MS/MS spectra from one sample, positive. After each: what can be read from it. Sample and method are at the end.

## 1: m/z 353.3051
m/z 107.084 (64)
m/z 123.116 (61)
m/z 137.128 (52)
m/z 144.003 (59)
m/z 149.006 (58)
m/z 161.007 (41)
m/z 162.980 (50)
m/z 163.017 (57)
m/z 163.992 (53)
m/z 173.043 (75)
m/z 175.018 (45)
m/z 180.994 (50)
m/z 185.037 (44)
m/z 199.054 (40)
m/z 203.009 (44)
m/z 204.020 (45)
m/z 205.032 (62)
m/z 241.062 (47)
m/z 245.065 (66)
m/z 247.240 (78)
m/z 259.071 (63)
m/z 263.234 (62)
m/z 265.219 (64)
m/z 265.253 (149) <C18H33O+ (C4H8O2 lost)>
m/z 277.215 (70)
m/z 287.108 (45)
m/z 293.128 (46)
m/z 295.152 (111)
m/z 317.287 (51)
m/z 323.143 (65)
m/z 335.294 (999) <C22H39O2+ (H2O lost)>
m/z 336.295 (132)
m/z 337.306 (55)
m/z 353.304 (231) <precursor>
Interpretation: The ion is C22H41O3+. Estimated probability 0.92. It comes off at 619 s.

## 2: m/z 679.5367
m/z 101.070 (94) <C4H9N2O+>
m/z 107.084 (65)
m/z 127.060 (53)
m/z 294.278 (82) <C19H36NO+>
m/z 312.290 (180) <C19H38NO2+>
m/z 313.292 (84)
m/z 381.169 (48)
m/z 520.506 (142) <C34H66NO2+ (C2H10NO5P lost)>
m/z 521.506 (63)
m/z 538.516 (999) <C34H68NO3+ (C2H8NO4P lost)>
m/z 539.517 (261)
m/z 540.523 (46)
m/z 677.401 (59)
m/z 679.538 (280) <precursor>
Interpretation: Ion C36H76N2O7P+, likely [M+H]+ of C36H75N2O7P; structure open. Estimated probability 0.97. It comes off at 655 s.

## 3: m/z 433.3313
m/z 103.054 (45) <C8H7+>
m/z 105.070 (999) <C8H9+>
m/z 106.072 (80)
m/z 107.084 (40)
m/z 111.116 (43)
m/z 133.065 (470) <C9H9O+>
m/z 134.069 (80)
m/z 135.116 (95) <C10H15+>
m/z 149.133 (74) <C11H17+>
m/z 151.075 (394) <C9H11O2+>
m/z 152.079 (44)
m/z 163.148 (58) <C12H19+>
m/z 177.160 (41)
m/z 247.241 (100) <C18H31+ (C9H14O4 lost)>
m/z 265.253 (496) <C18H33O+ (C9H12O3 lost)>
m/z 266.255 (69)
m/z 283.262 (102) <C18H35O2+ (C9H10O2 lost)>
m/z 397.309 (167) <C27H41O2+ (2 H2O lost)>
m/z 398.314 (60)
m/z 415.319 (75) <C27H43O3+ (H2O lost)>
Interpretation: The ion is C27H45O4+. Estimated probability 0.93. It comes off at 637 s.

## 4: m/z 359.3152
m/z 95.086 (50) <C7H11+>
m/z 109.101 (63) <C8H13+>
m/z 123.117 (77) <C9H15+>
m/z 137.133 (49) <C10H17+>
m/z 249.256 (89)
m/z 267.268 (519) <C18H35O+ (C3H8O3 lost)>
m/z 268.272 (105)
m/z 285.278 (124) <C18H37O2+ (C3H6O2 lost)>
m/z 341.305 (999) <C21H41O3+ (H2O lost)>
m/z 342.308 (202)
Interpretation: The ion is C21H43O4+. Estimated probability 1.00. It comes off at 616 s.

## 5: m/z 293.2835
m/z 95.087 (147)
m/z 97.099 (67)
m/z 105.070 (108) <C8H9+ (C12H28O lost)>
m/z 107.086 (90) <C8H11+ (C12H26O lost)>
m/z 109.063 (85)
m/z 109.102 (142) <C8H13+ (C12H24O lost)>
m/z 111.121 (74)
m/z 119.086 (164) <C9H11+ (C11H26O lost)>
m/z 121.102 (86) <C9H13+ (C11H24O lost)>
m/z 123.118 (99)
m/z 125.097 (74) <C8H13O+ (C12H24 lost)>
m/z 133.100 (160)
m/z 135.118 (184) <C10H15+ (C10H22O lost)>
m/z 137.095 (61)
m/z 139.111 (83) <C9H15O+ (C11H22 lost)>
m/z 147.116 (156) <C11H15+ (C9H22O lost)>
m/z 149.132 (284) <C11H17+ (C9H20O lost)>
m/z 150.135 (63)
m/z 151.112 (106) <C10H15O+ (C10H22 lost)>
m/z 153.127 (99) <C10H17O+ (C10H20 lost)>
m/z 161.131 (176)
m/z 163.148 (129) <C12H19+ (C8H18O lost)>
m/z 165.128 (66) <C11H17O+ (C9H20 lost)>
m/z 165.162 (91)
m/z 167.142 (57) <C11H19O+ (C9H18 lost)>
m/z 175.145 (160)
m/z 179.178 (138) <C13H23+ (C7H14O lost)>
m/z 181.158 (61) <C12H21O+ (C8H16 lost)>
m/z 193.159 (59) <C13H21O+ (C7H16 lost)>
m/z 207.173 (114)
m/z 221.225 (114) <C16H29+ (C4H8O lost)>
m/z 245.226 (999) <C18H29+ (C2H8O lost)>
m/z 246.229 (58)
m/z 263.238 (962) <C18H31O+ (C2H6 lost)>
m/z 264.240 (83)
m/z 293.285 (100) <precursor>
Interpretation: The ion is C20H37O+. Estimated probability 0.96. It comes off at 658 s.

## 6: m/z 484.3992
m/z 132.102 (260) <C6H14NO2+>
m/z 350.342 (60) <C23H44NO+ (C5H10O4 lost)>
m/z 378.336 (47) <C24H44NO2+ (C4H10O3 lost)>
m/z 396.347 (999) <C24H46NO3+ (C4H8O2 lost)>
m/z 397.350 (210)
Interpretation: The ion is C28H54NO5+. Estimated probability 0.92. It comes off at 616 s.

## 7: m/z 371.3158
m/z 121.101 (73) <C9H13+>
m/z 135.117 (136) <C10H15+>
m/z 139.112 (46) <C9H15O+>
m/z 143.106 (43) <C8H15O2+>
m/z 149.132 (72) <C11H17+>
m/z 153.127 (68) <C10H17O+>
m/z 163.148 (73) <C12H19+>
m/z 167.143 (67) <C11H19O+>
m/z 171.137 (44) <C10H19O2+>
m/z 177.164 (44) <C13H21+ (C9H22O4 lost)>
m/z 181.159 (59) <C12H21O+ (C10H22O3 lost)>
m/z 191.179 (41) <C14H23+ (C8H20O4 lost)>
m/z 195.174 (45) <C13H23O+ (C9H20O3 lost)>
m/z 209.190 (43) <C14H25O+ (C8H18O3 lost)>
m/z 213.184 (45) <C13H25O2+ (C9H18O2 lost)>
m/z 247.243 (266)
m/z 248.245 (48)
m/z 265.254 (999) <C18H33O+ (C4H10O3 lost)>
m/z 266.256 (164)
m/z 283.263 (252)
m/z 335.294 (94) <C22H39O2+ (2 H2O lost)>
Interpretation: Level 3: related to FA 18:1, with +C4H8O2 (+88.0524 Da). 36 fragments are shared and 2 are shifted. Ion C22H43O4+, neutral C22H42O4. The formula is firmer than the structure. It comes off at 618 s.

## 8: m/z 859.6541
m/z 120.081 (314) <C8H10N+>
m/z 166.087 (810) <C9H12NO2+>
m/z 167.090 (73)
m/z 430.333 (999) <C27H44NO3+>
m/z 431.335 (279)
m/z 432.338 (43)
Interpretation: The ion is C54H87N2O6+. Estimated probability 0.98. It comes off at 602 s.

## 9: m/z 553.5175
m/z 109.101 (53) <C8H13+>
m/z 135.117 (84) <C10H15+>
m/z 149.133 (89) <C11H17+>
m/z 163.148 (74) <C12H19+>
m/z 191.180 (47) <C14H23+>
m/z 247.242 (286) <C18H31+>
m/z 248.243 (42)
m/z 257.246 (70) <C16H33O2+>
m/z 265.253 (494) <C18H33O+>
m/z 266.255 (68)
m/z 297.279 (999) <C19H37O2+>
m/z 298.281 (205)
Interpretation: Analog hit: DG 34:1 | [M+H]+ | delta -42.0106 | -C2H2O. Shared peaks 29, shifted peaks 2. That gives C35H68O4 ([M+H]+). The formula is firmer than the structure. It comes off at 654 s.

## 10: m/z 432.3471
m/z 120.081 (748) <C8H10N+>
m/z 121.083 (61)
m/z 131.048 (54) <C9H7O+>
m/z 165.091 (96)
m/z 166.087 (999) <C9H12NO2+>
m/z 167.090 (160)
m/z 267.269 (46)
m/z 432.346 (116) <precursor>
Interpretation: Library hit: CCCCCCCCCCCCCCCCCC(=O)NC(Cc1ccccc1)C(=O)O; C27H45NO3; [M+H]+. Chain, branch and double-bond positions are not determined. It comes off at 641 s.

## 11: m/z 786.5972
m/z 184.074 (652) <C5H15NO4P+>
m/z 185.075 (51)
m/z 211.046 (51)
m/z 265.252 (124) <C18H33O+>
m/z 283.262 (118) <C18H35O2+>
m/z 284.268 (68)
m/z 305.231 (41) <C16H33O5+>
m/z 345.181 (44) <C17H30O5P+>
m/z 385.332 (96) <C23H45O4+>
m/z 402.372 (43) <C27H48NO+>
m/z 403.281 (58)
m/z 407.313 (999) <C25H43O4+>
m/z 407.379 (55)
m/z 408.305 (41)
m/z 575.502 (47) <C37H67O4+>
m/z 786.598 (154) <precursor>
Interpretation: Lipid: PC 36:2 (C44H84NO8P, [M+H]+). It comes off at 640 s.

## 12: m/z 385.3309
m/z 95.085 (65) <C7H11+>
m/z 103.075 (133)
m/z 107.085 (54) <C8H11+>
m/z 121.101 (126) <C9H13+>
m/z 125.097 (107) <C8H13O+>
m/z 129.089 (40)
m/z 135.116 (59)
m/z 139.113 (86) <C9H15O+>
m/z 143.105 (74)
m/z 149.132 (159) <C11H17+>
m/z 150.133 (49)
m/z 153.128 (71) <C10H17O+>
m/z 157.122 (46) <C9H17O2+>
m/z 163.147 (42)
m/z 167.142 (83) <C11H19O+>
m/z 171.141 (62)
m/z 177.164 (50) <C13H21+>
m/z 185.155 (62)
m/z 195.173 (82)
m/z 199.168 (57) <C12H23O2+ (C11H22O2 lost)>
m/z 205.195 (48) <C15H25+ (C8H20O4 lost)>
m/z 209.190 (60) <C14H25O+ (C9H20O3 lost)>
m/z 213.185 (61) <C13H25O2+ (C10H20O2 lost)>
m/z 227.198 (66)
m/z 247.242 (300)
m/z 248.247 (44)
m/z 265.253 (999) <C18H33O+ (C5H12O3 lost)>
m/z 266.257 (220)
m/z 283.261 (253) <C18H35O2+ (C5H10O2 lost)>
m/z 284.269 (82)
m/z 349.309 (244)
m/z 350.313 (73)
m/z 367.318 (70)
m/z 383.268 (42)
Interpretation: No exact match. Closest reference: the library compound, CCCCCCCCCCCCCCCCCCCC(OC(=O)CCCCCCC)C(=O)O ([M+H]+ 469.4251), shifted by -84.0939 (-C6H12). (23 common, 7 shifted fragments) So [M+H]+ of C23H44O4. The link is tentative. It comes off at 642 s.

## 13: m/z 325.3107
m/z 95.085 (95) <C7H11+>
m/z 97.101 (47) <C7H13+>
m/z 107.086 (131) <C8H11+>
m/z 109.101 (68) <C8H13+>
m/z 111.081 (70) <C7H11O+>
m/z 115.075 (70) <C6H11O2+>
m/z 121.102 (154) <C9H13+>
m/z 123.116 (79) <C9H15+>
m/z 125.096 (104) <C8H13O+>
m/z 135.116 (279) <C10H15+ (C11H26O2 lost)>
m/z 139.112 (84) <C9H15O+ (C12H26O lost)>
m/z 143.109 (50)
m/z 149.134 (179)
m/z 153.128 (131) <C10H17O+ (C11H24O lost)>
m/z 157.123 (79)
m/z 163.148 (192) <C12H19+ (C9H22O2 lost)>
m/z 165.163 (81) <C12H21+ (C9H20O2 lost)>
m/z 167.144 (75) <C11H19O+ (C10H22O lost)>
m/z 171.138 (77) <C10H19O2+ (C11H22 lost)>
m/z 177.164 (89) <C13H21+ (C8H20O2 lost)>
m/z 181.160 (136) <C12H21O+ (C9H20O lost)>
m/z 185.153 (120) <C11H21O2+ (C10H20 lost)>
m/z 191.179 (110)
m/z 195.175 (154) <C13H23O+ (C8H18O lost)>
m/z 199.170 (88) <C12H23O2+ (C9H18 lost)>
m/z 209.191 (71) <C14H25O+ (C7H16O lost)>
m/z 213.186 (59)
m/z 227.199 (102) <C14H27O2+ (C7H14 lost)>
m/z 241.216 (52) <C15H29O2+ (C6H12 lost)>
m/z 247.242 (678) <C18H31+ (C3H10O2 lost)>
m/z 248.245 (91)
m/z 265.253 (999) <C18H33O+ (C3H8O lost)>
m/z 266.254 (173)
m/z 283.264 (217) <C18H35O2+ (C3H6 lost)>
m/z 284.267 (75)
m/z 325.310 (341) <precursor>
Interpretation: The ion is C21H41O2+. Estimated probability 0.97. It comes off at 625 s.

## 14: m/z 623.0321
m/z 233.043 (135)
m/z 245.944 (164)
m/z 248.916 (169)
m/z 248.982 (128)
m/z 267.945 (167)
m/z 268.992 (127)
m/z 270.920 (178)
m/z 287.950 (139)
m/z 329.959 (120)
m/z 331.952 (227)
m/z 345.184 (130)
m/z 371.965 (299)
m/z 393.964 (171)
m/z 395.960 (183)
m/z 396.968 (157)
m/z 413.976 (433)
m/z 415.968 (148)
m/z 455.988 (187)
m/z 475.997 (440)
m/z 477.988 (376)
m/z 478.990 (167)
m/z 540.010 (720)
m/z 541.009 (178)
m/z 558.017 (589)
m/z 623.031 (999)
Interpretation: Unassigned. It comes off at 631 s.

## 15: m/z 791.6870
m/z 132.102 (457) <C6H14NO2+>
m/z 396.349 (999)
m/z 397.351 (325)
Interpretation: The ion is C48H91N2O6+. Likely class: Carboxylic acids and derivatives. Estimated probability 0.98. It comes off at 604 s.

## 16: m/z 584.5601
m/z 109.102 (30) <C8H13+>
m/z 121.101 (33) <C9H13+>
m/z 123.116 (36) <C9H15+>
m/z 125.094 (27)
m/z 135.119 (24)
m/z 159.119 (34)
m/z 170.116 (20)
m/z 213.163 (23) <C16H21+>
m/z 233.224 (24)
m/z 254.285 (39) <C17H36N+>
m/z 266.262 (20)
m/z 268.266 (63)
m/z 268.296 (75)
m/z 280.299 (345) <C19H38N+>
m/z 281.303 (91)
m/z 282.300 (27)
m/z 283.261 (22)
m/z 297.282 (46)
m/z 298.310 (358) <C19H40NO+>
m/z 299.134 (30)
m/z 299.312 (64)
m/z 316.328 (38)
m/z 340.316 (61)
m/z 530.525 (30)
m/z 548.540 (80) <C36H70NO2+ (2 H2O lost)>
m/z 548.625 (20)
m/z 549.539 (30)
m/z 566.548 (427) <C36H72NO3+ (H2O lost)>
m/z 567.552 (128)
m/z 568.543 (36)
m/z 568.579 (43)
m/z 582.587 (23)
m/z 584.561 (999) <precursor>
Interpretation: Ion C36H74NO4+, likely [M+H]+ of C36H73NO4; structure open. Estimated probability 0.96. It comes off at 613 s.

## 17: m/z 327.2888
m/z 108.089 (87)
m/z 109.102 (96) <C8H13+>
m/z 111.116 (67) <C8H15+>
m/z 123.116 (73) <C9H15+>
m/z 129.094 (65)
m/z 135.117 (94) <C10H15+ (C10H24O3 lost)>
m/z 139.108 (67)
m/z 141.127 (313) <C9H17O+ (C11H22O2 lost)>
m/z 147.118 (82)
m/z 151.147 (70) <C11H19+ (C9H20O3 lost)>
m/z 155.107 (61) <C9H15O2+ (C11H24O lost)>
m/z 165.126 (123)
m/z 169.156 (101)
m/z 179.179 (86) <C13H23+ (C7H16O3 lost)>
m/z 181.160 (97)
m/z 183.139 (113) <C11H19O2+ (C9H20O lost)>
m/z 184.179 (62)
m/z 199.172 (60)
m/z 207.171 (63)
m/z 211.179 (67)
m/z 221.226 (64) <C16H29+ (C4H10O3 lost)>
m/z 235.245 (59)
m/z 245.228 (232) <C18H29+ (C2H10O3 lost)>
m/z 246.234 (68)
m/z 253.253 (345) <C17H33O+ (C3H6O2 lost)>
m/z 263.235 (315) <C18H31O+ (C2H8O2 lost)>
m/z 264.240 (81)
m/z 265.254 (58) <C18H33O+ (C2H6O2 lost)>
m/z 266.259 (169)
m/z 267.273 (75)
m/z 281.249 (514) <C18H33O2+ (C2H6O lost)>
m/z 282.252 (125)
m/z 284.292 (65)
m/z 299.259 (999) <C18H35O3+ (C2H4 lost)>
m/z 300.261 (183)
m/z 327.287 (110) <precursor>
Interpretation: Ion C20H39O3+, likely [M+H]+ of C20H38O3; structure open. Estimated probability 0.92. It comes off at 613 s.
Possible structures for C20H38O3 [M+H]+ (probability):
- ethyl 10-oxooctadecanoate, CCCCCCCCC(=O)CCCCCCCCC(=O)OCC 24%
- other 76%

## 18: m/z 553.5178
m/z 107.087 (56)
m/z 109.101 (51) <C8H13+>
m/z 121.102 (51)
m/z 123.117 (95) <C9H15+>
m/z 135.116 (99) <C10H15+>
m/z 139.110 (54)
m/z 149.132 (113) <C11H17+>
m/z 150.135 (45)
m/z 163.147 (46)
m/z 165.089 (48)
m/z 177.165 (82) <C13H21+>
m/z 195.175 (44) <C13H23O+>
m/z 227.199 (44)
m/z 241.224 (53)
m/z 247.241 (214) <C18H31+>
m/z 248.246 (73)
m/z 257.246 (51) <C16H33O2+>
m/z 265.253 (570) <C18H33O+>
m/z 266.256 (133)
m/z 286.096 (46)
m/z 297.279 (999) <C19H37O2+>
m/z 298.282 (215)
m/z 299.284 (46)
m/z 357.169 (42)
m/z 411.383 (62) <C26H51O3+ (C9H18O lost)>
m/z 551.628 (53)
Interpretation: The ion is C35H69O4+. Estimated probability 0.99. It comes off at 622 s.

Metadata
Source: Homo sapiens
Acquired on: maXis
Study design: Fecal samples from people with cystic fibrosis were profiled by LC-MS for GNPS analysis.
Material: feces
Clinical group: cystic fibrosis
Study: CF Fecal study
MassIVE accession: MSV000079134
